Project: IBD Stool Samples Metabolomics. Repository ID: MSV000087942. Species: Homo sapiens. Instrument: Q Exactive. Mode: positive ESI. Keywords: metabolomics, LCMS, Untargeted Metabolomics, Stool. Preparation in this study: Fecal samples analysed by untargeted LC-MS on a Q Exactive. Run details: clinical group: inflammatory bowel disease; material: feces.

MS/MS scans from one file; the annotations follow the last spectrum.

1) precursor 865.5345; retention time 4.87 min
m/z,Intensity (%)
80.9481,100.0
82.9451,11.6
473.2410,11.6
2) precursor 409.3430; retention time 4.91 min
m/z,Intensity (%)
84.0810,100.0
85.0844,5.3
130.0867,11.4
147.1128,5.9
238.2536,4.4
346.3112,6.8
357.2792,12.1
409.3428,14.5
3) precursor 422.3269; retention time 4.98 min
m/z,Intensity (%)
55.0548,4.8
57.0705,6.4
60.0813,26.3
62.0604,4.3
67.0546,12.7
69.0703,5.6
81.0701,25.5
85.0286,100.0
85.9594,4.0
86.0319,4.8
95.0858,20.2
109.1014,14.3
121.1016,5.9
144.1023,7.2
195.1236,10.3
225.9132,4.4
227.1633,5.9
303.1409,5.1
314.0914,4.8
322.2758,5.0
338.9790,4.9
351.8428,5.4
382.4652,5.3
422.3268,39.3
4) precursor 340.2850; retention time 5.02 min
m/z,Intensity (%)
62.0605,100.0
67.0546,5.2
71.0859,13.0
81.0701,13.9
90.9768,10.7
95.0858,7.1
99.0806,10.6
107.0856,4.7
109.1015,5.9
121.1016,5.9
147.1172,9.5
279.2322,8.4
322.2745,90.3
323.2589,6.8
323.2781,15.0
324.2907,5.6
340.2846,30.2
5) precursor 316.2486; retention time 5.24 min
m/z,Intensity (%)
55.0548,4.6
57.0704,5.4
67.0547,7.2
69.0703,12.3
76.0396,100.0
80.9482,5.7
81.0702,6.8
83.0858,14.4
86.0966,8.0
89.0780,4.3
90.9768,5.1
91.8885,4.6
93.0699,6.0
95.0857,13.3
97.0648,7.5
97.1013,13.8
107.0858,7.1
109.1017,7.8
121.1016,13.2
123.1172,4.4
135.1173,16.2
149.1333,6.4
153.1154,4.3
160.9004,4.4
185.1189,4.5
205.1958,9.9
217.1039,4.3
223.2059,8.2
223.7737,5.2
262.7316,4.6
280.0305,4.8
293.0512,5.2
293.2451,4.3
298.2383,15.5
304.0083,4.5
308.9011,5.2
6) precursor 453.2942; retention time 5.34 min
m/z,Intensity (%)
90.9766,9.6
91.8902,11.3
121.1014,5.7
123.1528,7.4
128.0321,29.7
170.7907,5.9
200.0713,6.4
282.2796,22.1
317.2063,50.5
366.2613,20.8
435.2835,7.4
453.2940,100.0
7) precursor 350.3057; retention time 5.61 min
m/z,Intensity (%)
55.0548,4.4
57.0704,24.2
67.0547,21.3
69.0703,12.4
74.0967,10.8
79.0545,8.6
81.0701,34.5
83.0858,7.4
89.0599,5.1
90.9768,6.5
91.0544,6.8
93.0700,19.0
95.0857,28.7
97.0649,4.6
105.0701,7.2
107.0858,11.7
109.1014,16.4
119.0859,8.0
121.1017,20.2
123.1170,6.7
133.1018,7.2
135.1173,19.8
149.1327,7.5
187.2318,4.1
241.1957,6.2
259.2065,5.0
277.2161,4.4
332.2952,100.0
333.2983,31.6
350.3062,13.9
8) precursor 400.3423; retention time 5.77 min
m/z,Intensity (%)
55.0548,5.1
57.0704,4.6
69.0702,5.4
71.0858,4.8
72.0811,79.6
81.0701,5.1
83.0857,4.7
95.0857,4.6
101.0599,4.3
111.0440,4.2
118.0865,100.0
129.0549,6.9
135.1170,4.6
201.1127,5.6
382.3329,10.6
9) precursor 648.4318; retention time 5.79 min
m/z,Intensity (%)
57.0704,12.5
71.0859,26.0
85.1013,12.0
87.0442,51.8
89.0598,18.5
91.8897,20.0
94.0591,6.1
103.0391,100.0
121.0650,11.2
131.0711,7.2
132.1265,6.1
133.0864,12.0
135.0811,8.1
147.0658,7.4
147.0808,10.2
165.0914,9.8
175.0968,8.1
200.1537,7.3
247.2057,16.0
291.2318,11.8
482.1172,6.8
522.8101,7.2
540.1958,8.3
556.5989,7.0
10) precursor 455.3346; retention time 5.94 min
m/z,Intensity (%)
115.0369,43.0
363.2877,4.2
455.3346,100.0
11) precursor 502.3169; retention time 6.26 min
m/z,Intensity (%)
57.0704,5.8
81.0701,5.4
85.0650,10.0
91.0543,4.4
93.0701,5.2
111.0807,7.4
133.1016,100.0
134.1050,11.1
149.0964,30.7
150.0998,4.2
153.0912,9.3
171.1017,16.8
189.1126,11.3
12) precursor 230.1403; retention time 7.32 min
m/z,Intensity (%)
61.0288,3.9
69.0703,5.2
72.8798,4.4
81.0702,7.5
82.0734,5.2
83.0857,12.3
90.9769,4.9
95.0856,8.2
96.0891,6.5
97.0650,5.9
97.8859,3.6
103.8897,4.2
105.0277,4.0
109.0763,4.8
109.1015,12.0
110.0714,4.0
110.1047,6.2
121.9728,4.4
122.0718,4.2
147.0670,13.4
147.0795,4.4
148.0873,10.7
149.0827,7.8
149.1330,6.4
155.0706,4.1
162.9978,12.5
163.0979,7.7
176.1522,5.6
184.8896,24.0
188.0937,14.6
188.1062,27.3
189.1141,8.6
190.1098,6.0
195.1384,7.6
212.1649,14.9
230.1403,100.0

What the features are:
1 (865.5345): Not annotated.
2 (409.3430): Ion C24H45N2O3+, likely [M+H]+ of C24H44N2O3; structure open.
Annotated peaks: 409.3428: C24H45N2O3+ (precursor); 346.3112: C23H40NO+ loss of CH5NO2; 238.2536: C16H32N+; 147.1128: C6H15N2O2+; 130.0867: C6H12NO2+; 84.0810: C5H10N+
3 (422.3269): The ion is C25H44NO4+. Class: Fatty Acyls.
Annotated peaks: 422.3268: C25H44NO4+ (precursor); 322.2758: C20H36NO2+; 144.1023: C7H14NO2+; 121.1016: C9H13+; 109.1014: C8H13+; 95.0858: C7H11+; 85.0286: C4H5O2+; 81.0701: C6H9+; 69.0703: C5H9+; 67.0546: C5H7+; 62.0604: C2H8NO+; 60.0813: C3H10N+; 57.0705: C4H9+; 55.0548: C4H7+
4 (340.2850): The ion is C20H38NO3+.
Annotated peaks: 340.2846: C20H38NO3+ (precursor); 323.2589: C20H35O3+ loss of NH3; 322.2745: C20H36NO2+ loss of H2O; 279.2322: C18H31O2+ loss of C2H7NO; 147.1172: C11H15+; 121.1016: C9H13+; 109.1015: C8H13+; 107.0856: C8H11+; 99.0806: C6H11O+; 95.0858: C7H11+; 81.0701: C6H9+; 71.0859: C5H11+; 67.0546: C5H7+; 62.0605: C2H8NO+
5 (316.2486): Level 3: related to the [M+H]+ ion of 3-hydroxytetradecanoyl glycine, CCCCCCCCCCCC(O)CC(=O)NCC(=O)O, with +CH2 (+14.0157 Da). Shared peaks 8, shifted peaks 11. That gives C17H33NO4 ([M+H]+). Likely change: one more CH2 (methylated form or homolog). The formula is firmer than the structure.
Annotated peaks: 298.2383: C17H32NO3+ loss of H2O; 223.2059: C15H27O+ loss of C2H7NO3; 205.1958: C15H25+; 149.1333: C11H17+; 135.1173: C10H15+; 123.1172: C9H15+; 121.1016: C9H13+; 109.1017: C8H13+; 107.0858: C8H11+; 97.1013: C7H13+; 97.0648: C6H9O+; 95.0857: C7H11+; 93.0699: C7H9+; 83.0858: C6H11+; 81.0702: C6H9+; 76.0396: C2H6NO2+; 69.0703: C5H9+; 67.0547: C5H7+; 57.0704: C4H9+; 55.0548: C4H7+
6 (453.2942): Ion C22H42N2NaO6+, likely [M+Na]+ of C22H42N2O6; structure open.
Annotated peaks: 453.2940: C22H42N2NaO6+ (precursor); 435.2835: C22H40N2NaO5+ loss of H2O; 366.2613: C19H37NNaO4+ loss of C3H5NO2; 317.2063: C13H30N2NaO5+; 282.2796: C18H36NO+; 200.0713: C12H10NO2+; 128.0321: C3H7NNaO3+; 121.1014: C9H13+
7 (350.3057): The ion is C22H40NO2+.
Annotated peaks: 350.3062: C22H40NO2+ (precursor); 332.2952: C22H38NO+ loss of H2O; 277.2161: C18H29O2+ loss of C4H11N; 149.1327: C11H17+; 135.1173: C10H15+; 133.1018: C10H13+; 123.1170: C9H15+; 121.1017: C9H13+; 119.0859: C9H11+; 109.1014: C8H13+; 107.0858: C8H11+; 105.0701: C8H9+; 97.0649: C6H9O+; 95.0857: C7H11+; 93.0700: C7H9+; 91.0544: C7H7+; 83.0858: C6H11+; 81.0701: C6H9+; 79.0545: C6H7+; 74.0967: C4H12N+; 69.0703: C5H9+; 67.0547: C5H7+; 57.0704: C4H9+; 55.0548: C4H7+
8 (400.3423): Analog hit: 3-hydroxylauroyl 2-aminopentanoic acid | CCCCCCCCCC(O)CC(=O)NC(CCC)C(=O)O | [M+H]+ | delta +84.0939 | +C6H12. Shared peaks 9, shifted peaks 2. Ion C23H46NO4+, neutral C23H45NO4. Reads as C6H12 more (longer chain). Treat the relationship as a lead only.
Annotated peaks: 382.3329: C23H44NO3+ loss of H2O; 135.1170: C10H15+; 118.0865: C5H12NO2+; 95.0857: C7H11+; 83.0857: C6H11+; 81.0701: C6H9+; 72.0811: C4H10N+; 71.0858: C5H11+; 69.0702: C5H9+; 57.0704: C4H9+; 55.0548: C4H7+
9 (648.4318): Ion C33H62NO11+, likely [M+NH4]+ of C33H58O11; structure open.
Annotated peaks: 291.2318: C19H31O2+; 247.2057: C17H27O+; 175.0968: C8H15O4+; 165.0914: C10H13O2+; 147.0808: C10H11O+; 147.0658: C6H11O4+; 135.0811: C9H11O+; 133.0864: C6H13O3+; 131.0711: C6H11O3+; 121.0650: C8H9O+; 103.0391: C4H7O3+; 89.0598: C4H9O2+; 87.0442: C4H7O2+; 85.1013: C6H13+; 71.0859: C5H11+; 57.0704: C4H9+
Candidates for C33H58O11 [M+NH4]+, with the chance of each: CCCCCCCCCc1ccc(OCCOCCOCCOCCOCCOCCOCCOCCOCC(=O)O)cc1 (in silico) 0.11; CCC(C)CCC(CC)c1ccc(OCCOCCOCCOCCOCCOCCOCCOCCOCC(=O)O)cc1 0.05; other 0.84
10 (455.3346): Ion C24H48NaO6+, likely [M+Na]+ of C24H48O6; structure open.
Annotated peaks: 455.3346: C24H48NaO6+ (precursor); 363.2877: C21H40NaO3+ loss of C3H8O3; 115.0369: C3H8NaO3+
11 (502.3169): The ion is C29H44NO6+.
Annotated peaks: 189.1126: C9H17O4+; 171.1017: C9H15O3+; 153.0912: C9H13O2+; 149.0964: C10H13O+; 133.1016: C10H13+; 111.0807: C7H11O+; 93.0701: C7H9+; 91.0543: C7H7+; 85.0650: C5H9O+; 81.0701: C6H9+; 57.0704: C4H9+
12 (230.1403): The ion is C12H16N5+. This ion alone may not settle the call.
Annotated peaks: 230.1403: C12H16N5+ (precursor); 189.1141: C10H13N4+ loss of C2H3N; 188.1062: C10H12N4+•; 188.0937: C9H10N5+ loss of C3H6; 163.0979: C8H11N4+ loss of C4H5N; 149.0827: C7H9N4+ loss of C5H7N; 148.0873: C8H10N3+ loss of C4H6N2; 147.0795: C8H9N3+•; 147.0670: C7H7N4+ loss of C5H9N; 122.0718: C6H8N3+; 110.0714: C5H8N3+; 109.1015: C8H13+; 109.0763: C6H9N2+; 95.0856: C7H11+; 83.0857: C6H11+; 81.0702: C6H9+; 69.0703: C5H9+
